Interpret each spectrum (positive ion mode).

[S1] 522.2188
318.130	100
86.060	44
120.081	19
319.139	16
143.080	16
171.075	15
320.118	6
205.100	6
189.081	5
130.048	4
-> Ion C23H32N5O9+, likely [M+H]+ of C23H31N5O9; structure open. Class: Carboxylic acids and derivatives. Retention 120 s.
Assigned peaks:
  86.060: C4H8NO+
  120.081: C8H10N+
  205.100: C16H13+
  318.130: C12H20N3O7+
  319.139: C15H19N4O4+
  320.118: C10H18N5O7+
Chance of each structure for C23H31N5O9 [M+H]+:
  NCC(=O)NC(Cc1ccccc1)C(=O)N1CC(O)CC1C(=O)NCC(=O)NC(CCC(=O)O)C(=O)O (in silico) (0.20)
  none of these (0.80)

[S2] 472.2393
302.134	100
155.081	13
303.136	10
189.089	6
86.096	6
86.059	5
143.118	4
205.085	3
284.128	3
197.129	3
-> Ion C20H34N5O8+, likely [M+H]+ of C20H33N5O8; structure open. Class: Polypeptides. Retention 127 s.
Assigned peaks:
  86.059: C4H8NO+
  86.096: C5H12N+
  143.118: C7H15N2O+
  155.081: C7H11N2O2+
  302.134: C12H20N3O6+ loss of C8H14N2O2
Chance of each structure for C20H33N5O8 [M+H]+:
  CCC(C)C(NC(=O)CN)C(=O)N1CCCC1C(=O)NCC(=O)NC(CCC(=O)O)C(=O)O (in silico) (0.05)
  CC(C)CC(NC(=O)CN)C(=O)N1CCCC1C(=O)NCC(=O)NC(CCC(=O)O)C(=O)O (in silico) (0.05)
  none of these (0.90)

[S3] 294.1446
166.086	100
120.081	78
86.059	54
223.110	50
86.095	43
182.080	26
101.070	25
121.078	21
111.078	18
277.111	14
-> Ion C14H20N3O4+, likely [M+H]+ of C14H19N3O4; structure open. Retention 71 s.
Assigned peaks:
  86.059: C4H8NO+
  86.095: C5H12N+
  101.070: C4H9N2O+ loss of C10H11NO3
  120.081: C8H10N+ loss of C6H10N2O4
  166.086: C9H12NO2+ loss of C5H8N2O2
  182.080: C9H12NO3+ loss of C5H8N2O
  223.110: C14H13N3+•
Chance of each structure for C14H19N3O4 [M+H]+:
  Ala-Gly-Phe, CC(N)C(=O)NCC(=O)NC(Cc1ccccc1)C(=O)O (0.43)
  none of these (0.57)

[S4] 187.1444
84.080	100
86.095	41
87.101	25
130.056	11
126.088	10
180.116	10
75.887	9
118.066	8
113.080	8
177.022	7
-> Ion C9H19N2O2+, likely [M+H]+ of C9H18N2O2; structure open. Retention 136 s.
Assigned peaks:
  84.080: C5H10N+ loss of C4H9NO2
  86.095: C5H12N+ loss of C4H7NO2

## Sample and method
Study organism: Homo sapiens
Mass spectrometer: maXis
Study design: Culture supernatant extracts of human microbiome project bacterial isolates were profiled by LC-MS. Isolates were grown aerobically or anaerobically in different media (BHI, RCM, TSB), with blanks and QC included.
Strain: Streptococcus anginosus F0211
Setting: aerobic
Material: culture supernatant
Method: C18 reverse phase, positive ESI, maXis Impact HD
Extract: SPE, 100% methanol elution
Medium: brain heart infusion broth
Dataset: HMP cultures full set
